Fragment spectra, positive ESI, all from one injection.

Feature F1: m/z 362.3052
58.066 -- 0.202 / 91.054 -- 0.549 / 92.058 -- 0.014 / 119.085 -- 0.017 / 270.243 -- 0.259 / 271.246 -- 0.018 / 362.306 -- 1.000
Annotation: Main product ions: 270.243 C16H32NO2+, 91.054 C7H7+, 58.066 C3H8N+. Ion formula C23H40NO2+; adduct and structure open. Retention 5.4 min.

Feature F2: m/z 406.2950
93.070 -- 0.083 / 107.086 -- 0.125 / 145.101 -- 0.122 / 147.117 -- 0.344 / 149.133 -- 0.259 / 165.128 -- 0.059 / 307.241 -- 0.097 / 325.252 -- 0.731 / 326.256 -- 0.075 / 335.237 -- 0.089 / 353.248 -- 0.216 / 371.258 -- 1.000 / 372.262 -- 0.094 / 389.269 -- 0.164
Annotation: Ion formula C24H40NO4+; adduct and structure open. Retention 5.5 min.

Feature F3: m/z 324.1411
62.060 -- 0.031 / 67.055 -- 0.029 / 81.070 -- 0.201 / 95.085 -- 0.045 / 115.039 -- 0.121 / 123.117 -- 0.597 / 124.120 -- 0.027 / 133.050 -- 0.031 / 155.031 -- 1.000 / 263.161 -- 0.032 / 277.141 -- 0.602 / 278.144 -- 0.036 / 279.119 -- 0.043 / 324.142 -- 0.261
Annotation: C14H23NNaO6+; most likely C14H23NO6 as [M+Na]+. No structure assigned. Class: Fatty Acyls. Retention 5.5 min.

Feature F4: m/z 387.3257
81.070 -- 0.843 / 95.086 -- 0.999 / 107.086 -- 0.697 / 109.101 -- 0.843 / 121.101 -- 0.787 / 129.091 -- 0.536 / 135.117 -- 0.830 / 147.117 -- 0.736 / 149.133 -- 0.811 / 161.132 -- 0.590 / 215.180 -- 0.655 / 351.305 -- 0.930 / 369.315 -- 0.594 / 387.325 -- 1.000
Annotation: Level 3: related to the [M+H-H2O]+ ion of 24(S)-hydroxycholesterol, CC(C)C(O)CCC(C)C1CCC2C3CC=C4CC(O)CCC4(C)C3CCC12C, with +O -CH2 (+1.9793 Da). (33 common, 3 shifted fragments) Ion formula C26H43O2+. Treat the relationship as a lead only. Retention 5.6 min.

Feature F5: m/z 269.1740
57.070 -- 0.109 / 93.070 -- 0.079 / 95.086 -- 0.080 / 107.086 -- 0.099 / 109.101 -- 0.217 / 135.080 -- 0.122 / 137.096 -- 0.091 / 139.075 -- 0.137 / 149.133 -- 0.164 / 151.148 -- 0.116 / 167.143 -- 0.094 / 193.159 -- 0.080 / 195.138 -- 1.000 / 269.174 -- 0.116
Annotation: Fragments: 195.138 C12H19O2+, 109.101 C8H13+. C15H25O4+; most likely C15H24O4 as [M+H]+. No structure assigned. Retention 5.5 min.

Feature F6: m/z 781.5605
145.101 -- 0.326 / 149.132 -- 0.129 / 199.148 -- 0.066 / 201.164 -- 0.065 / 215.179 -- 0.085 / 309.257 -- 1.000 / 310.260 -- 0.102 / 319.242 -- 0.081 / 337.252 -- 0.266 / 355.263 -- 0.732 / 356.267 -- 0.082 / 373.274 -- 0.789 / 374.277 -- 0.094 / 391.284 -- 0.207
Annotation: Ion formula C48H77O8+; adduct and structure open. Class: Steroids and steroid derivatives. Retention 5.4 min.

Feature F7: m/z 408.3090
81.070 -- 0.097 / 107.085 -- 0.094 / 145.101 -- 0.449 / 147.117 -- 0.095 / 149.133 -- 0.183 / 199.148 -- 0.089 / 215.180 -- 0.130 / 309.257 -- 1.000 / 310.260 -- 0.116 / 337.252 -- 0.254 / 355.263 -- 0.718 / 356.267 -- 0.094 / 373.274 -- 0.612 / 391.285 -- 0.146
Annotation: Peaks explained: 373.274 C24H37O3+, 355.263 C24H35O2+, 337.252 C24H33O+, 309.257 C23H33+, 149.133 C11H17+, 145.101 C11H13+. [M+NH4]+ of C24H38O4. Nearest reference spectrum 12-Ketolithocholic acid, CC12C(=O)CC3C(CCC4CC(O)CCC43C)C1CCC2C(C)CCC(=O)O; the fit is partial, so an isomer is as likely. Retention 5.4 min.

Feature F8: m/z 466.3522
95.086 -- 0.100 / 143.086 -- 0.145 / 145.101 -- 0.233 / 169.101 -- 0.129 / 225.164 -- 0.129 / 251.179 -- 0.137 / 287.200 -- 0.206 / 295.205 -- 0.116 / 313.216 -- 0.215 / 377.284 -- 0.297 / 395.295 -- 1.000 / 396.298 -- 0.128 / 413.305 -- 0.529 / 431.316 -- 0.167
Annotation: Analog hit: trihydroxycholestanoic acid | CC(CCCC(C)C1CCC2C3C(O)CC4CC(O)CCC4(C)C3CC(O)C12C)C(=O)O | [M+NH4]+ | delta -2.0157 | -H2. 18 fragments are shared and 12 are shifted. That gives C27H44O5 ([M+NH4]+). The link is tentative. Retention 5.5 min.

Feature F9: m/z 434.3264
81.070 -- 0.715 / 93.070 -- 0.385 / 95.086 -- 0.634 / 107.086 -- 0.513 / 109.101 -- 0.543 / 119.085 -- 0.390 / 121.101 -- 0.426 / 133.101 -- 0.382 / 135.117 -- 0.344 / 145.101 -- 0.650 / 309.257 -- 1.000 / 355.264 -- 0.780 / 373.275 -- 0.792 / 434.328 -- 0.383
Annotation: Best ion formula, uncertain: C26H44NO4+. This ion alone may not settle the call. Retention 5.4 min.

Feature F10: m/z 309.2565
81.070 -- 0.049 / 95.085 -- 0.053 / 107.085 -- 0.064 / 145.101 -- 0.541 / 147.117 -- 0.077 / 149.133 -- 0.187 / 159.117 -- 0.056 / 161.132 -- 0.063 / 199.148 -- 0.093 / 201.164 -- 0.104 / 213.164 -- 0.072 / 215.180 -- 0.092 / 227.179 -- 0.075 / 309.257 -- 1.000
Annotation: Ion formula C23H33+; adduct and structure open. Possibly formed in the source. Retention 5.4 min.

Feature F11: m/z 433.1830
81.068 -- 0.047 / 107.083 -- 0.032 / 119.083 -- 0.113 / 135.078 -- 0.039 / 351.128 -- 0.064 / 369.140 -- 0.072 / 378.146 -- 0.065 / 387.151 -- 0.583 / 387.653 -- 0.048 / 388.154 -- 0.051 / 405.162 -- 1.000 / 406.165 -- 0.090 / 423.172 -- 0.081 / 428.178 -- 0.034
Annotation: Not annotated. Retention 5.5 min.

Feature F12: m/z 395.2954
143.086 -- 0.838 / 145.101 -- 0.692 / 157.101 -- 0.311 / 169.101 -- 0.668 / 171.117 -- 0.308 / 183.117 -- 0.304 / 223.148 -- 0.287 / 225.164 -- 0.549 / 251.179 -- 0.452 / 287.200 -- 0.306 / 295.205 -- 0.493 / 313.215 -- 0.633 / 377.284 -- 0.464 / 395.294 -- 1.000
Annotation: Ion formula C27H39O2+; adduct and structure open. Class: Steroids and steroid derivatives. Co-elutes with F8, which gives this ion as a fragment: possibly formed in the source. Retention 5.5 min.

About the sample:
Organism: Homo sapiens
Mass spectrometer: Q Exactive
Study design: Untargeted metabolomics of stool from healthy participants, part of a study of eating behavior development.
Method: C18 RP-UHPLC, Q Exactive, positive mode
Extract: ethanol-water (9:1)
Clinical group: healthy
Material: stool
Project: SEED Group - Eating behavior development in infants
Tags: Metabolomics
Repository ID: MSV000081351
